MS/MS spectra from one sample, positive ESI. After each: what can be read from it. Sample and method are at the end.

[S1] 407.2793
strong (>30%): 105.0699 [C8H9+] 107.0856 [C8H11+] 133.1012 [C10H13+] 159.1170 [C12H15+] 167.1067 [C10H15O2+] 173.1324 [C13H17+] 179.1067 [C11H15O2+] 201.1638 [C15H21+] 353.2476 [C24H33O2+ loss of 3 H2O] 371.2587 [C24H35O3+ loss of 2 H2O] 389.2684 [C24H37O4+ loss of H2O]
medium (5-30%): 81.0701 [C6H9+] 95.0855 [C7H11+] 109.1013 [C8H13+] 119.0855 [C9H11+] 121.1011 131.0860 [C10H11+] 135.1168 [C10H15+] 145.1011 [C11H13+] 147.1170 [C11H15+] 157.1015 [C12H13+] 161.1328 [C12H17+] 169.0863 [C9H13O3+] 171.1170 [C13H15+] 185.1325 [C14H17+] 187.1481 [C14H19+] 199.1484 [C15H19+] 253.1950 255.2103 [C19H27+ loss of C5H12O5] 271.2051 [C19H27O+ loss of C5H12O4] 283.2412 [C21H31+ loss of C3H8O5] 311.2363 [C22H31O+ loss of C2H8O4] 329.2472 [C22H33O2+ loss of C2H6O3] 335.2367 [C24H31O+ loss of H8O4] 354.2505 390.2704
Call: Likely formula C24H38O5 ([M+H]+, ion C24H39O5+). Likely class: Steroids and steroid derivatives. tR 3.3 min.

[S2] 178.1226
strong (>30%): 119.0491 [C8H7O+ loss of C3H9N] 178.1227 [C11H16NO+ (precursor)]
medium (5-30%): 58.0656 [C3H8N+ loss of C8H8O] 91.0542 [C7H7+ loss of C4H9NO]
weak (<5%): 59.0689 59.0735 92.0575 120.0525 128.9508 147.0443
Call: Ion formula C11H16NO+; adduct and structure open. Likely class: Benzene and substituted derivatives. tR 3.4 min.
Possible structures for C11H16NO [M]+ (probability): (3-formylphenyl)methyl-trimethylazanium, C[N+](C)(C)Cc1cccc(C=O)c1 0.34; (2-formylphenyl)methyl-trimethylazanium, C[N+](C)(C)Cc1ccccc1C=O 0.27; trimethyl(phenacyl)azanium, C[N+](C)(C)CC(=O)c1ccccc1 0.16; (4-formylphenyl)methyl-trimethylazanium, C[N+](C)(C)Cc1ccc(C=O)cc1 0.04; something else 0.19

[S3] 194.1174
strong (>30%): 135.0440 [C8H7O2+ loss of C3H9N] 194.1175 [C11H16NO2+ (precursor)]
medium (5-30%): 58.0656 [C3H8N+ loss of C8H8O2] 136.0470
weak (<5%): 59.0497 59.0690 60.0813 67.0545 81.0701 [C6H9+ loss of C5H7NO2] 89.0599 91.0543 91.9270 93.0700 95.0857 105.0697 107.0490 107.0857 107.9595 109.9583 111.9684 119.0859 121.1008 133.0650 133.1009 135.0809 135.0910 135.1172 [C10H15+ loss of CHNO2] 136.0870 137.0964 [C9H13O+ loss of C2H3NO] 138.0663 141.9792 149.1328 159.1168 161.0604 170.9731 177.1273
Call: Ion formula C11H16NO2+; adduct and structure open. tR 3.4 min.
Possible structures for C11H16NO2 [M]+ (probability): (4-carboxyphenyl)methyl-trimethylazanium, C[N+](C)(C)Cc1ccc(C(=O)O)cc1 0.30; something else 0.70

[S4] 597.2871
strong (>30%): 126.0219 [C2H8NO3S+] 464.2827 [C22H42NO9+ loss of C4H7NS2] 465.2858
medium (5-30%): 149.1325 [C11H17+] 161.1324 [C12H17+] 175.1481 [C13H19+] 201.1637 [C15H21+] 208.0638 [C7H14NO4S+] 215.1795 [C16H23+] 321.2573 339.2681 [C24H35O+] 482.2928
weak (<5%): 81.0700 107.0854 121.1011 122.0712 133.1011 135.1167 [C10H15+] 147.1168 [C11H15+] 159.1169 163.1118 163.1481 177.1273 189.1637 [C14H21+] 199.1479 202.1671 211.1482 229.1589 243.2107 262.1109 288.1261 302.1410 337.2521 340.2715 462.2662 483.2967
Call: Taurochenodeoxycholic acid 3-sulfate, CC(CCC(=O)NCCS(=O)(=O)O)C1CCC2C3C(O)CC4CC(OS(=O)(=O)O)CCC4(C)C3CCC12C or a close isomer (C26H45NO9S2, [M+NH4]+). Likely class: Steroids and steroid derivatives. tR 3.5 min.
Possible structures for C26H45NO9S2 [M+NH4]+ (probability): Taurochenodeoxycholic acid 3-sulfate, CC(CCC(=O)NCCS(=O)(=O)O)C1CCC2C3C(O)CC4CC(OS(=O)(=O)O)CCC4(C)C3CCC12C 0.38; Taurochenodeoxycholic acid 7-sulfate, CC(CCC(=O)NCCS(=O)(=O)O)C1CCC2C3C(OS(=O)(=O)O)CC4CC(O)CCC4(C)C3CCC12C 0.12; taurodeoxycholic acid 3-sulfate, CC(CCC(=O)NCCS(=O)(=O)O)C1CCC2C3CCC4CC(OS(=O)(=O)O)CCC4(C)C3CC(O)C12C 0.09; something else 0.41

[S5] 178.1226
strong (>30%): 119.0492 [C8H7O+ loss of C3H9N] 178.1227 [C11H16NO+ (precursor)]
medium (5-30%): 58.0656 [C3H8N+ loss of C8H8O] 91.0543 [C7H7+ loss of C4H9NO]
weak (<5%): 59.0691 59.0734 92.0576 120.0525 128.9507
Call: Ion formula C11H16NO+; adduct and structure open. Likely class: Benzene and substituted derivatives. tR 3.5 min.
Possible structures for C11H16NO [M]+ (probability): (3-formylphenyl)methyl-trimethylazanium, C[N+](C)(C)Cc1cccc(C=O)c1 0.34; (2-formylphenyl)methyl-trimethylazanium, C[N+](C)(C)Cc1ccccc1C=O 0.27; trimethyl(phenacyl)azanium, C[N+](C)(C)CC(=O)c1ccccc1 0.16; (4-formylphenyl)methyl-trimethylazanium, C[N+](C)(C)Cc1ccc(C=O)cc1 0.04; something else 0.19

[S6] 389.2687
strong (>30%): 353.2477 [C24H33O2+ loss of 2 H2O] 371.2582 [C24H35O3+ loss of H2O] 372.2614
medium (5-30%): 81.0701 [C6H9+] 93.0700 [C7H9+] 95.0856 [C7H11+] 101.0597 [C5H9O2+] 105.0699 [C8H9+] 107.0855 [C8H11+] 109.1012 [C8H13+] 119.0856 [C9H11+] 121.1013 131.0856 [C10H11+] 133.1012 [C10H13+] 145.1012 [C11H13+] 147.1167 [C11H15+] 157.1012 [C12H13+] 159.1169 [C12H15+] 171.1168 [C13H15+] 173.1326 [C13H17+] 185.1325 [C14H17+] 197.1325 [C15H17+ loss of C9H20O4] 199.1480 [C15H19+ loss of C9H18O4] 211.1480 [C16H19+ loss of C8H18O4] 219.1380 [C14H19O2+ loss of C10H18O2] 225.1638 [C17H21+ loss of C7H16O4] 227.1434 [C16H19O+ loss of C8H18O3] 229.1586 [C16H21O+ loss of C8H16O3] 245.1537 [C16H21O2+ loss of C8H16O2] 253.1943 [C19H25+ loss of C5H12O4] 255.1562 259.1693 [C17H23O2+ loss of C7H14O2] 317.2262 [C24H29+ loss of H8O4] 335.2368 [C24H31O+ loss of 3 H2O] 336.2397 354.2512
Call: Ion formula C24H37O4+; adduct and structure open. Likely class: Steroids and steroid derivatives. tR 3.6 min.
Possible structures (probability): 3beta-Hydroxy-11-oxo-5beta-chol-8-en-24-oic Acid, CC(CCC(=O)O)C1CCC2C3=C(C(=O)CC21C)C1(C)CCC(O)CC1CC3 as [M+H]+ 0.04; 3,12-Diketocholanic acid, CC(CCC(=O)O)C1CCC2C3CCC4CC(=O)CCC4(C)C3CC(=O)C12C as [M+H]+ 0.04; 3beta,7alpha,12alpha-Trihydroxychol-5-en-24-oic Acid, CC(CCC(=O)O)C1CCC2C3C(O)C=C4CC(O)CCC4(C)C3CC(O)C12C as [M+H-H2O]+ 0.03; something else 0.89

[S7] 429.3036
strong (>30%): 81.0701 [C6H9+] 93.0699 [C7H9+] 95.0855 [C7H11+] 107.0855 [C8H11+] 109.1012 [C8H13+] 119.0855 [C9H11+] 121.1010 123.0804 [C8H11O+] 133.1011 [C10H13+] 145.1013 [C11H13+] 147.1168 [C11H15+] 159.1166 [C12H15+] 161.1325 [C12H17+] 173.1321 [C13H17+] 229.1586 [C16H21O+] 269.1898 [C19H25O+ loss of C8H16O3] 319.2266 [C20H31O3+ loss of C7H10O] 393.2789 [C27H37O2+ loss of 2 H2O] 411.2898 [C27H39O3+ loss of H2O] 412.2926 429.3019 [C27H41O4+ (precursor)]
medium (5-30%): 105.0700 [C8H9+] 115.0389 [C5H7O3+] 135.1166 [C10H15+] 141.0911 [C8H13O2+] 149.0961 [C10H13O+] 149.1327 [C11H17+] 157.1013 [C12H13+] 171.1166 [C13H15+] 185.1326 [C14H17+] 187.1481 [C14H19+] 199.1480 [C15H19+] 217.1587 [C15H21O+] 243.1747 [C17H23O+ loss of C10H18O3] 257.1894 [C18H25O+ loss of C9H16O3] 271.2052 [C19H27O+ loss of C8H14O3]
Call: Ion formula C27H41O4+; adduct and structure open. Possibly formed in the source. tR 3.6 min.

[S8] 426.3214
strong (>30%): 355.2634 [C24H35O2+ loss of H9NO3] 373.2739 [C24H37O3+ loss of 2 H2O + NH3]
medium (5-30%): 159.1169 [C12H15+] 213.1637 [C16H21+] 245.1535 319.2418 337.2531 [C24H33O+ loss of H11NO4] 356.2667 374.2772
weak (<5%): 81.0702 [C6H9+] 93.0699 [C7H9+] 95.0856 [C7H11+] 105.0700 [C8H9+] 107.0855 [C8H11+] 109.1013 119.0856 [C9H11+] 121.1012 131.0856 [C10H11+] 133.1013 [C10H13+] 135.1168 [C10H15+] 145.1012 [C11H13+] 147.1169 [C11H15+] 157.1013 [C12H13+] 161.1325 [C12H17+] 173.1322 [C13H17+] 175.1475 185.1326 [C14H17+] 199.1481 [C15H19+] 209.1329 [C16H17+] 227.1435 [C16H19O+ loss of C8H25NO4] 227.1796 [C17H23+ loss of C7H21NO5] 241.1952 247.1689 259.1696 338.2556 391.2851 [C24H39O4+ loss of H2O + NH3]
Call: cholic acid, C24H40O5, [M+NH4]+, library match (level 2). SMILES CC(CCC(=O)O)C1CCC2C3C(O)CC4CC(O)CCC4(C)C3CC(O)C12C Stereochemistry is not determined. Class: Steroids and steroid derivatives. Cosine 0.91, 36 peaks. tR 3.7 min.

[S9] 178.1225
strong (>30%): 119.0492 [C8H7O+ loss of C3H9N] 178.1227 [C11H16NO+ (precursor)]
medium (5-30%): 58.0656 [C3H8N+ loss of C8H8O] 91.0543 [C7H7+ loss of C4H9NO]
weak (<5%): 59.0690 59.0734 88.0217 92.0576 120.0525 128.9506 145.0283 155.9746
Call: Ion formula C11H16NO+; adduct and structure open. Likely class: Benzene and substituted derivatives. tR 3.8 min.
Possible structures for C11H16NO [M]+ (probability): (3-formylphenyl)methyl-trimethylazanium, C[N+](C)(C)Cc1cccc(C=O)c1 0.34; (2-formylphenyl)methyl-trimethylazanium, C[N+](C)(C)Cc1ccccc1C=O 0.27; trimethyl(phenacyl)azanium, C[N+](C)(C)CC(=O)c1ccccc1 0.16; (4-formylphenyl)methyl-trimethylazanium, C[N+](C)(C)Cc1ccc(C=O)cc1 0.04; something else 0.19

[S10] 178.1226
strong (>30%): 119.0492 [C8H7O+ loss of C3H9N] 178.1227 [C11H16NO+ (precursor)]
medium (5-30%): 58.0657 [C3H8N+ loss of C8H8O] 91.0543 [C7H7+ loss of C4H9NO]
weak (<5%): 59.0690 59.0735 88.0216 92.0575 120.0525 128.9507
Call: Ion formula C11H16NO+; adduct and structure open. Likely class: Benzene and substituted derivatives. tR 3.9 min.
Possible structures for C11H16NO [M]+ (probability): (3-formylphenyl)methyl-trimethylazanium, C[N+](C)(C)Cc1cccc(C=O)c1 0.34; (2-formylphenyl)methyl-trimethylazanium, C[N+](C)(C)Cc1ccccc1C=O 0.27; trimethyl(phenacyl)azanium, C[N+](C)(C)CC(=O)c1ccccc1 0.16; (4-formylphenyl)methyl-trimethylazanium, C[N+](C)(C)Cc1ccc(C=O)cc1 0.04; something else 0.19

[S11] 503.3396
strong (>30%): 81.0702 [C6H9+] 93.0700 [C7H9+] 95.0855 [C7H11+] 105.0702 [C8H9+] 107.0855 [C8H11+] 109.1012 [C8H13+] 119.0855 [C9H11+] 121.1014 131.0856 [C10H11+] 133.1010 [C10H13+] 135.1170 [C10H15+] 145.1011 [C11H13+] 147.1167 [C11H15+] 148.0038 157.1013 [C12H13+] 159.1170 [C12H15+] 161.1329 [C12H17+] 171.1169 [C13H15+] 173.1323 [C13H17+] 175.1482 [C13H19+] 177.1640 [C13H21+] 185.1331 [C14H17+] 187.1482 [C14H19+] 189.1279 189.1637 [C14H21+] 191.1428 199.1479 [C15H19+] 201.1635 [C15H21+] 205.1589 217.1592 221.1543 [C14H21O2+] 421.3133 439.3217 [C29H43O3+ loss of CH2O2 + H2O] 440.3258 467.3189 [C30H43O4+ loss of 2 H2O] 503.3413 [C30H47O6+ (precursor)]
Call: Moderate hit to ilexgeninA, CC1CCC2(C(=O)O)CCC3(C)C(=CCC4C5(C)CCC(O)C(C)(C(=O)O)C5CCC43C)C2C1(C)O; C30H46O6 as [M+H]+. The formula is firmer than the structure. (Lipids and lipid-like molecules > Prenol lipids). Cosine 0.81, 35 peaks. tR 4.0 min.

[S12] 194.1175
strong (>30%): 135.0441 [C8H7O2+ loss of C3H9N] 194.1176 [C11H16NO2+ (precursor)]
medium (5-30%): 58.0657 [C3H8N+ loss of C8H8O2]
weak (<5%): 59.0496 69.0701 81.0338 81.0704 89.0598 91.0543 93.0701 95.0856 107.0491 107.0857 107.9597 109.9588 133.0651 135.1163 136.0476 136.0869 138.0663 141.9698 149.1326 152.1075 161.0594 169.1935 170.9728 177.1284 177.1635
Call: Ion formula C11H16NO2+; adduct and structure open. tR 4.0 min.
Possible structures for C11H16NO2 [M]+ (probability): (4-carboxyphenyl)methyl-trimethylazanium, C[N+](C)(C)Cc1ccc(C(=O)O)cc1 0.15; something else 0.85

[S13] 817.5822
strong (>30%): 355.2635 [C24H35O2+] 373.2741 [C24H37O3+]
medium (5-30%): 81.0701 [C6H9+] 105.0700 [C8H9+] 133.1012 [C10H13+] 145.1012 [C11H13+] 147.1169 [C11H15+] 159.1170 [C12H15+] 161.1326 [C12H17+] 173.1327 [C13H17+] 175.1483 [C13H19+] 199.1483 [C15H19+] 213.1638 [C16H21+] 319.2418 [C24H31+] 337.2524 [C24H33O+] 356.2668 374.2773 391.2844 [C24H39O4+]
weak (<5%): 95.0856 [C7H11+] 107.0857 [C8H11+] 109.1012 [C8H13+] 119.0855 121.1011 131.0857 [C10H11+] 135.1171 [C10H15+] 149.1327 [C11H17+] 160.1204 181.1225 185.1327 [C14H17+] 193.1225 195.1384 207.1379 [C13H19O2+] 227.1800 255.2104 338.2561 392.2868
Call: Ion formula C48H81O10+; adduct and structure open. Likely class: Steroids and steroid derivatives. tR 4.1 min.
Possible structures for C24H40O5 [2M+H]+ (probability): Muricholic acid, CC(CCC(=O)O)C1CCC2C3C(O)C(O)C4CC(O)CCC4(C)C3CCC12C 0.30; something else 0.70

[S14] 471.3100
strong (>30%): 95.0855 [C7H11+] 107.0856 [C8H11+] 431.2770 [C26H39O5+ loss of C3H4]
medium (5-30%): 81.0701 [C6H9+] 93.0697 [C7H9+] 105.0700 [C8H9+] 109.1013 [C8H13+] 111.0806 [C7H11O+] 119.0855 [C9H11+] 121.1013 123.1170 [C9H15+] 131.0856 [C10H11+] 133.1014 [C10H13+] 135.1166 [C10H15+] 145.1012 [C11H13+] 147.1171 [C11H15+] 149.1326 [C11H17+] 157.1014 [C12H13+] 159.1169 [C12H15+] 161.0961 [C11H13O+] 161.1322 [C12H17+] 163.1482 [C12H19+] 165.0910 [C10H13O2+] 173.1323 [C13H17+] 175.1478 [C13H19+] 185.1329 [C14H17+] 187.1480 [C14H19+] 189.1637 [C14H21+] 199.1482 [C15H19+] 201.1642 [C15H21+] 205.1590 [C14H21O+] 207.1745 [C14H23O+] 217.1598 [C15H21O+] 349.1710 453.2984 [C29H41O4+ loss of H2O] 471.3109 [C29H43O5+ (precursor)]
Call: Ion formula C29H43O5+; adduct and structure open. tR 4.1 min.

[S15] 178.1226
strong (>30%): 119.0492 [C8H7O+ loss of C3H9N] 178.1227 [C11H16NO+ (precursor)]
medium (5-30%): 58.0656 [C3H8N+ loss of C8H8O] 91.0543 [C7H7+ loss of C4H9NO]
weak (<5%): 59.0690 59.0735 92.0576 120.0526 128.9508
Call: Ion formula C11H16NO+; adduct and structure open. Likely class: Benzene and substituted derivatives. tR 4.1 min.
Possible structures for C11H16NO [M]+ (probability): (3-formylphenyl)methyl-trimethylazanium, C[N+](C)(C)Cc1cccc(C=O)c1 0.34; (2-formylphenyl)methyl-trimethylazanium, C[N+](C)(C)Cc1ccccc1C=O 0.27; trimethyl(phenacyl)azanium, C[N+](C)(C)CC(=O)c1ccccc1 0.16; (4-formylphenyl)methyl-trimethylazanium, C[N+](C)(C)Cc1ccc(C=O)cc1 0.04; something else 0.19

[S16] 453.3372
strong (>30%): 95.0857 [C7H11+] 109.1014 [C8H13+] 119.0856 [C9H11+] 121.1012 135.1169 [C10H15+] 145.1015 [C11H13+] 159.1170 [C12H15+] 187.1483 [C14H19+] 189.1640 [C14H21+] 191.1795 [C14H23+] 199.1484 [C15H19+] 201.1638 [C15H21+] 203.1797 [C15H23+] 217.1588 [C15H21O+] 453.3387 [C30H45O3+ (precursor)]
medium (5-30%): 69.0702 [C5H9+] 81.0702 [C6H9+] 93.0699 [C7H9+] 105.0700 [C8H9+] 107.0857 [C8H11+] 123.1167 [C9H15+] 126.0219 131.0858 [C10H11+] 133.1013 [C10H13+] 147.1168 [C11H15+] 149.1328 [C11H17+] 157.1016 [C12H13+] 161.1326 [C12H17+] 163.1481 [C12H19+] 173.1325 [C13H17+] 175.1482 [C13H19+] 177.1640 [C13H21+] 185.1322 [C14H17+] 192.0324 192.1832 407.3311 [C29H43O+ loss of CH2O2]
Call: Ion formula C30H45O3+; adduct and structure open. tR 4.2 min.

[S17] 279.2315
strong (>30%): 67.0547 [C5H7+] 81.0701 [C6H9+ loss of C12H22O2] 95.0856 [C7H11+ loss of C11H20O2] 109.1013 [C8H13+ loss of C10H18O2]
medium (5-30%): 69.0703 [C5H9+] 79.0545 [C6H7+] 82.0734 83.0857 [C6H11+ loss of C12H20O2] 93.0700 [C7H9+ loss of C11H22O2] 96.0889 107.0856 [C8H11+ loss of C10H20O2] 121.1013 123.1168 [C9H15+ loss of C9H16O2] 131.0857 [C10H11+ loss of C8H20O2] 135.1168 [C10H15+ loss of C8H16O2] 137.1326 [C10H17+ loss of C8H14O2] 149.1326 [C11H17+ loss of C7H14O2] 151.1483 [C11H19+ loss of C7H12O2] 173.1325 209.1537 [C13H21O2+ loss of C5H10] 279.2315 [C18H31O2+ (precursor)]
weak (<5%): 55.0548 [C4H7+] 68.0580 97.1013 [C7H13+ loss of C11H18O2] 119.0857 133.1012 145.1014 147.1169 [C11H15+ loss of C7H16O2] 159.1169 163.1120 177.1275 187.1481 191.1430 195.1380 [C12H19O2+ loss of C6H12] 223.1696 [C14H23O2+ loss of C4H8] 261.2212 [C18H29O+ loss of H2O]
Call: Ion formula C18H31O2+; adduct and structure open. Likely class: Fatty Acyls. tR 4.2 min.

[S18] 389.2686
strong (>30%): 147.1169 [C11H15+] 335.2368 [C24H31O+ loss of 3 H2O] 353.2480 [C24H33O2+ loss of 2 H2O] 354.2506 371.2585 [C24H35O3+ loss of H2O]
medium (5-30%): 81.0701 [C6H9+] 93.0700 [C7H9+] 95.0857 [C7H11+] 97.0649 [C6H9O+] 105.0700 [C8H9+] 107.0856 [C8H11+] 109.1012 [C8H13+] 119.0856 [C9H11+] 121.1013 131.0856 [C10H11+] 133.1013 [C10H13+] 135.1168 [C10H15+] 145.1013 [C11H13+] 157.1016 [C12H13+] 159.1171 [C12H15+] 161.1326 [C12H17+] 171.1171 [C13H15+] 173.1327 [C13H17+] 175.1118 [C12H15O+] 177.1276 [C12H17O+] 181.1227 [C11H17O2+] 189.1274 [C13H17O+] 195.1379 [C12H19O2+ loss of C12H18O2] 211.1484 [C16H19+ loss of C8H18O4] 229.1590 [C16H21O+ loss of C8H16O3] 317.2258 [C24H29+ loss of H8O4] 325.2523 [C23H33O+ loss of CH2O2 + H2O] 336.2397 343.2634 [C23H35O2+ loss of CH2O2] 372.2620 389.2687 [C24H37O4+ (precursor)]
Call: Ion formula C24H37O4+; adduct and structure open. Likely class: Steroids and steroid derivatives. tR 4.2 min.

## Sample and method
Organism: Mus musculus
Acquired on: Q Exactive
Preparation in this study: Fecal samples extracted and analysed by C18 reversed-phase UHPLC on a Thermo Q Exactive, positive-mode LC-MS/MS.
Time: day 4 of sleep disruption
Treatment: control (no sleep disruption)
Material: feces
Medium: high-fat diet
Latitude and longitude as deposited: 42.06 N, 87.67 W
Strain: C57BL/6N
Method: C18 RP UHPLC, Q Exactive, positive mode
Dataset: ONR MouseStudy
